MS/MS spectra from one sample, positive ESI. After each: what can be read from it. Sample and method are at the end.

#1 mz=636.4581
moz 184.0725 rel_int 100 | moz 633.4526 rel_int 24 |
moz 339.2884 rel_int 21 label C21H39O3+ | moz 135.1174 rel_int 18 label C10H15+ |
moz 185.0770 rel_int 16 | moz 603.5278 rel_int 12 |
moz 636.4506 rel_int 12 | moz 609.4042 rel_int 10 |
moz 86.0959 rel_int 9 label C5H12N+ | moz 633.0071 rel_int 9 |
moz 224.0781 rel_int 9 | moz 128.1234 rel_int 9 |
moz 186.0721 rel_int 8 | moz 151.0355 rel_int 8 |
moz 268.8469 rel_int 8 | moz 93.0635 rel_int 7 |
moz 204.0698 rel_int 7 | moz 336.2628 rel_int 7 |
moz 181.2285 rel_int 7 | moz 634.4539 rel_int 7 |
moz 489.1284 rel_int 7 | moz 227.1296 rel_int 7 |
moz 234.0426 rel_int 7 | moz 331.2210 rel_int 7 |
moz 312.2746 rel_int 6 | moz 340.3018 rel_int 6 label C24H38N+ |
moz 374.2909 rel_int 6 label C20H40NO5+ | moz 343.8977 rel_int 6
-> Lipid: PC 25:0 (C33H66NO8P, [M+H]+). Sum composition; the individual chains are not resolved. It comes off at 8.2 min.

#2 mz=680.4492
moz 184.0725 rel_int 100 | moz 678.4838 rel_int 12 |
moz 677.4792 rel_int 11 | moz 339.2904 rel_int 4 label C21H39O3+ |
moz 680.4514 rel_int 4 label precursor | moz 501.3906 rel_int 4 |
moz 185.0748 rel_int 4 | moz 140.0664 rel_int 3 |
moz 57.9644 rel_int 3 | moz 168.0638 rel_int 3 |
moz 146.9831 rel_int 3 | moz 266.2780 rel_int 3 |
moz 409.8291 rel_int 3 | moz 98.9827 rel_int 3 |
moz 147.9826 rel_int 3 | moz 89.9771 rel_int 3 |
moz 182.8457 rel_int 2 | moz 417.2552 rel_int 2 |
moz 466.4092 rel_int 2 | moz 301.1414 rel_int 2 |
moz 617.3060 rel_int 2 | moz 623.3762 rel_int 2 |
moz 393.2272 rel_int 2 | moz 103.0806 rel_int 2 |
moz 129.0521 rel_int 2 | moz 479.4081 rel_int 2 |
moz 559.2856 rel_int 2 | moz 538.5087 rel_int 2
-> Composition C34H67NO10P+; not identified further. Class: Glycerophospholipids. (p = 0.90). It comes off at 8.2 min.

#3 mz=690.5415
moz 184.0737 rel_int 100 | moz 549.4901 rel_int 15 label C35H65O4+ loss of C3H12NO3P |
moz 185.0770 rel_int 10 | moz 341.3082 rel_int 9 |
moz 107.0911 rel_int 9 | moz 378.3603 rel_int 9 |
moz 224.0548 rel_int 9 | moz 337.2767 rel_int 8 |
moz 98.9829 rel_int 8 | moz 124.9973 rel_int 8 |
moz 86.0942 rel_int 7 | moz 342.2968 rel_int 7 |
moz 345.2270 rel_int 7 | moz 467.2909 rel_int 7 |
moz 517.3825 rel_int 7 | moz 161.1125 rel_int 7 |
moz 254.1961 rel_int 7 | moz 183.9095 rel_int 6 |
moz 549.3322 rel_int 6 | moz 331.1821 rel_int 6 |
moz 294.2823 rel_int 6 | moz 533.3754 rel_int 6 |
moz 630.4106 rel_int 6 | moz 89.9000 rel_int 6 |
moz 551.5003 rel_int 5 label C35H67O4+ loss of C3H10NO3P | moz 411.2480 rel_int 5 label C19H40O7P+ |
moz 184.1333 rel_int 5 label C10H18NO2+ | moz 312.2613 rel_int 5
-> Lipid: PC O-30:1 (C38H76NO7P, [M+H]+). It comes off at 9.5 min.

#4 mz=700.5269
moz 337.2727 rel_int 100 label C21H37O3+ | moz 184.0744 rel_int 96 |
moz 364.2646 rel_int 44 label C25H34NO+ | moz 338.2765 rel_int 24 |
moz 326.7892 rel_int 18 | moz 339.2862 rel_int 16 |
moz 365.2553 rel_int 16 | moz 200.0401 rel_int 16 |
moz 98.9845 rel_int 16 label H4O4P+ | moz 151.1449 rel_int 15 |
moz 152.1612 rel_int 15 | moz 93.0711 rel_int 15 |
moz 348.9366 rel_int 14 | moz 180.0419 rel_int 14 label C5H11NO4P+ |
moz 227.1922 rel_int 14 | moz 225.2249 rel_int 13 |
moz 235.2385 rel_int 13 | moz 311.2502 rel_int 13 |
moz 369.3800 rel_int 13 | moz 337.2158 rel_int 13 |
moz 498.9056 rel_int 13 | moz 147.1124 rel_int 13 |
moz 263.2359 rel_int 13 label C18H31O+ | moz 239.0620 rel_int 13 |
moz 133.1006 rel_int 13 label C10H13+ | moz 397.1786 rel_int 13 |
moz 135.1196 rel_int 12 | moz 559.4864 rel_int 12 label C33H68O4P+ loss of C6H7NO3
-> Composition C39H75NO7P+; not identified further. Class: Glycerophospholipids. (p = 0.97). It comes off at 11.5 min.

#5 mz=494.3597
moz 322.3469 rel_int 100 label C22H44N+ loss of C3H9O6P | moz 340.3547 rel_int 28 |
moz 323.3487 rel_int 23 | moz 155.0103 rel_int 11 label C3H8O5P+ |
moz 133.0849 rel_int 10 | moz 98.9838 rel_int 8 label H4O4P+ |
moz 283.1745 rel_int 7 | moz 494.3600 rel_int 7 label precursor |
moz 341.3570 rel_int 6 | moz 476.3375 rel_int 5 |
moz 420.3272 rel_int 5 | moz 97.1011 rel_int 5 label C7H13+ |
moz 421.3281 rel_int 4 | moz 89.0594 rel_int 4 |
moz 84.0826 rel_int 4 | moz 211.1418 rel_int 4 |
moz 142.0250 rel_int 4 | moz 436.2741 rel_int 4 |
moz 185.0866 rel_int 4 | moz 298.2374 rel_int 4 |
moz 242.2081 rel_int 4 | moz 177.1107 rel_int 3 |
moz 242.2854 rel_int 3 | moz 324.3525 rel_int 3 |
moz 104.1208 rel_int 3 | moz 136.0342 rel_int 3 |
moz 184.0724 rel_int 3 | moz 207.0685 rel_int 3
-> Lipid LPE O-20:1 (C25H52NO6P, [M+H]+); chains and positions are not fixed. (p = 0.92). It comes off at 8.3 min.

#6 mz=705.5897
moz 184.0722 rel_int 100 | moz 667.2383 rel_int 72 |
moz 338.2811 rel_int 17 label C17H41NO3P+ | moz 669.2311 rel_int 16 |
moz 668.2435 rel_int 15 | moz 216.9223 rel_int 13 |
moz 626.6835 rel_int 10 | moz 292.1960 rel_int 9 |
moz 252.2667 rel_int 9 label C17H34N+ | moz 611.1696 rel_int 8 |
moz 685.2529 rel_int 8 | moz 89.0577 rel_int 7 |
moz 135.1041 rel_int 7 | moz 411.0631 rel_int 7 |
moz 353.0462 rel_int 7 | moz 443.0847 rel_int 7 |
moz 185.0749 rel_int 7 | moz 653.1889 rel_int 7 |
moz 277.1047 rel_int 7 | moz 340.2958 rel_int 7 |
moz 355.0736 rel_int 7 | moz 367.2416 rel_int 7 |
moz 686.2970 rel_int 7 | moz 233.0283 rel_int 7 |
moz 169.0892 rel_int 7 | moz 583.0843 rel_int 7 |
moz 643.5109 rel_int 7 | moz 153.0903 rel_int 7 label C9H13O2+
-> sphingomyelin; SM 34:0;O2; C39H81N2O6P; [M+H]+. It comes off at 11.0 min.

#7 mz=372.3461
moz 270.2797 rel_int 100 label C17H36NO+ loss of C5H10O2 | moz 129.0905 rel_int 77 label C7H13O2+ |
moz 271.2799 rel_int 20 | moz 372.3466 rel_int 17 label precursor |
moz 216.9728 rel_int 14 | moz 102.0948 rel_int 13 |
moz 45.0407 rel_int 12 | moz 73.0265 rel_int 10 |
moz 108.0971 rel_int 10 | moz 226.2519 rel_int 10 label C15H32N+ loss of C7H14O3 |
moz 86.0977 rel_int 10 | moz 95.0822 rel_int 9 |
moz 130.1044 rel_int 9 | moz 133.0619 rel_int 9 |
moz 190.1400 rel_int 9 | moz 180.9547 rel_int 9 |
moz 157.1028 rel_int 9 | moz 288.2909 rel_int 9 label C17H38NO2+ loss of C5H8O |
moz 221.1153 rel_int 8 | moz 335.1728 rel_int 8 |
moz 252.2785 rel_int 7 | moz 263.1603 rel_int 7 |
moz 118.9208 rel_int 7 | moz 230.1355 rel_int 6 |
moz 286.2753 rel_int 6 label C17H36NO2+ loss of C5H10O | moz 289.2935 rel_int 6 |
moz 295.1315 rel_int 6 | moz 315.2079 rel_int 6
-> Composition C22H46NO3+; not identified further. (p = 0.97). It comes off at 6.9 min.

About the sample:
Source: Homo sapiens
Instrument: maXis
Study design: Cross-sectional and some longitudinal sputum samples from adult patients were profiled by untargeted LC-MS/MS to relate sputum metabolome to disease severity and microbiome. Samples were extracted with ethyl acetate/methanol and with ethanol.
Method: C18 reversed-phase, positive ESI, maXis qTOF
Material: sputum
Dataset: Cross Sectional CF Sputum Samples
